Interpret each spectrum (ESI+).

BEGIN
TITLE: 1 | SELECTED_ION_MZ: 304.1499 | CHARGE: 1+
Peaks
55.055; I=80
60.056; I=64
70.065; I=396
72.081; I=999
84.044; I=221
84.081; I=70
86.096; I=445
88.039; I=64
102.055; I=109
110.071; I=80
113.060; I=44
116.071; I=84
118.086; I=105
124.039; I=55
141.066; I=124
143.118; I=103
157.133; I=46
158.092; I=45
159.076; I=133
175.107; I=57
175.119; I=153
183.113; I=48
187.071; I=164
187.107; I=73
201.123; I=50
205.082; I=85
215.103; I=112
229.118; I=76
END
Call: Ion C12H22N3O6+, likely [M+H]+ of C12H21N3O6; structure open. Confidence 0.99. RT = 0.6 min.
Peak assignments: 55.055: C4H7+ | 70.065: C4H8N+ | 72.081: C4H10N+ | 84.044: C4H6NO+ | 84.081: C5H10N+ | 86.096: C5H12N+ | 88.039: C3H6NO2+ | 102.055: C4H8NO2+ | 110.071: C5H8N3+ | 113.060: C6H9O2+ | 116.071: C5H10NO2+ | 118.086: C5H12NO2+ | 124.039: C6H6NO2+ | 141.066: C6H9N2O2+ | 143.118: C7H15N2O+ | 157.133: C8H17N2O+ | 158.092: C6H12N3O2+ | 159.076: C6H11N2O3+ | 175.107: C7H15N2O3+ | 183.113: C9H15N2O2+ | 187.071: C7H11N2O4+ | 187.107: C8H15N2O3+ | 201.123: C9H17N2O3+ | 205.082: C7H13N2O5+ | 215.103: C9H15N2O4+ | 229.118: C10H17N2O4+

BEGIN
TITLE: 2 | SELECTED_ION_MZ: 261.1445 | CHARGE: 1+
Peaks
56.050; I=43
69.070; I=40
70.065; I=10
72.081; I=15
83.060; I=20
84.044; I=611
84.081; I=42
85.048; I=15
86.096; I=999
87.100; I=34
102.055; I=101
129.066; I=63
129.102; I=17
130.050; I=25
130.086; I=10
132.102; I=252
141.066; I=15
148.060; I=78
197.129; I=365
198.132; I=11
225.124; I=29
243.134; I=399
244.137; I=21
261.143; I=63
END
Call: Ion C11H21N2O5+, likely [M+H]+ of C11H20N2O5; structure open. Likely class: Carboxylic acids and derivatives. Confidence 0.99. RT = 0.7 min.
Ranked candidates for C11H20N2O5 [M+H]+: glutamylisoleucine, CCC(C)C(NC(=O)C(N)CCC(=O)O)C(=O)O (43%) | Glu-Leu, CC(C)CC(NC(=O)C(N)CCC(=O)O)C(=O)O (3%) | gamma-Glu-Ile, CCC(C)C(NC(=O)CCC(N)C(=O)O)C(=O)O (3%) | none of these (51%)
Peak assignments: 56.050: C3H6N+ | 69.070: C5H9+ | 84.044: C4H6NO+ | 84.081: C5H10N+ | 86.096: C5H12N+ | 102.055: C4H8NO2+ | 129.066: C5H9N2O2+ | 132.102: C6H14NO2+ | 148.060: C5H10NO4+ | 197.129: C10H17N2O2+ | 243.134: C11H19N2O4+ | 261.143: C11H21N2O5+ precursor

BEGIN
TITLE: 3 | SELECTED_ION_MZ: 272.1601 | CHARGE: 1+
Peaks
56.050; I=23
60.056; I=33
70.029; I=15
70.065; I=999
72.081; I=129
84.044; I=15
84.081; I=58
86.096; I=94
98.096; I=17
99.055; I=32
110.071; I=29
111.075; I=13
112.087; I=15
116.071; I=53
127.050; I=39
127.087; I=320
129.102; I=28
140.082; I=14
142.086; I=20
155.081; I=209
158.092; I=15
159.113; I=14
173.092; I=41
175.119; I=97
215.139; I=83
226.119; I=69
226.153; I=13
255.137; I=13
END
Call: Ion C12H22N3O4+, likely [M+H]+ of C12H21N3O4; structure open. Likely class: Polypeptides. Confidence 0.99. RT = 0.6 min.
Peak assignments: 70.065: C4H8N+ | 72.081: C4H10N+ | 84.081: C5H10N+ | 86.096: C5H12N+ | 116.071: C5H10NO2+ | 127.087: C6H11N2O+ | 155.081: C7H11N2O2+ | 173.092: C7H13N2O3+ | 215.139: C10H19N2O3+ | 226.119: C10H16N3O3+

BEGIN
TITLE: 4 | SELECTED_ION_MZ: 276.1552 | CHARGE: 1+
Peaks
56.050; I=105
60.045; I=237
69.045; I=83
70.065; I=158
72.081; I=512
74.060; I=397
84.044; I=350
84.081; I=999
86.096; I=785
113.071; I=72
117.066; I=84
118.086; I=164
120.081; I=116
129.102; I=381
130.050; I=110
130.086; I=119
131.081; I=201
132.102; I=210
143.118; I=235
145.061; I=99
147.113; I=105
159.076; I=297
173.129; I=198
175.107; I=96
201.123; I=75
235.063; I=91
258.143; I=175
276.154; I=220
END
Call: Ion C11H22N3O5+, likely [M+H]+ of C11H21N3O5; structure open. Confidence 0.96. RT = 0.7 min.
Peak assignments: 56.050: C3H6N+ | 60.045: C2H6NO+ | 69.045: C3H5N2+ | 70.065: C4H8N+ | 72.081: C4H10N+ | 74.060: C3H8NO+ | 84.044: C4H6NO+ | 84.081: C5H10N+ | 86.096: C5H12N+ | 113.071: C5H9N2O+ | 117.066: C4H9N2O2+ | 118.086: C5H12NO2+ | 120.081: C8H10N+ | 129.102: C6H13N2O+ | 130.050: C5H8NO3+ | 130.086: C6H12NO2+ | 131.081: C5H11N2O2+ | 132.102: C6H14NO2+ | 143.118: C7H15N2O+ | 145.061: C5H9N2O3+ | 147.113: C6H15N2O2+ | 159.076: C6H11N2O3+ | 173.129: C8H17N2O2+ | 175.107: C7H15N2O3+ | 201.123: C9H17N2O3+ | 276.154: C11H22N3O5+ precursor

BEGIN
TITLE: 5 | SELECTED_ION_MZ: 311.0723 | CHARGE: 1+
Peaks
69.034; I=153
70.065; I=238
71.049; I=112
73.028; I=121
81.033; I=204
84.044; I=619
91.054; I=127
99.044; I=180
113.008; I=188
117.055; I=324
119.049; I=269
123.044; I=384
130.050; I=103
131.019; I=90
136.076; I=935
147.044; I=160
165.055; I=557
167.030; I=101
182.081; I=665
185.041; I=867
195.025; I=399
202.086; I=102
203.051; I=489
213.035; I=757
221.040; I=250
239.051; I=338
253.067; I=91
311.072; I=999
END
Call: Best formula C9H14N2O10 as [M+H]+; not identified further. RT = 0.7 min.
Peak assignments: 69.034: C4H5O+ | 70.065: C4H8N+ | 71.049: C4H7O+ | 73.028: C3H5O2+ | 81.033: C5H5O+ | 84.044: C4H6NO+ | 91.054: C7H7+ | 99.044: C5H7O2+ | 113.008: CH5O6+ | 117.055: C5H9O3+ | 119.049: C8H7O+ | 123.044: C7H7O2+ | 130.050: C5H8NO3+ | 136.076: C8H10NO+ | 167.030: C3H7N2O6+ | 185.041: C3H9N2O7+ | 195.025: C4H7N2O7+ | 203.051: C3H11N2O8+ | 213.035: C4H9N2O8+ | 221.040: C6H9N2O7+ | 239.051: C6H11N2O8+ | 253.067: C7H13N2O8+ | 311.072: C9H15N2O10+ precursor

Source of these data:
Sample origin: Mus musculus
Mass spectrometer: Q Exactive
Treatment: Trypanosoma cruzi infection
Method: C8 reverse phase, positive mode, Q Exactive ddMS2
Material: small intestine contents
Time: 89 days post infection
Project: Mice GIMap Small-Intestine Positive
Accession: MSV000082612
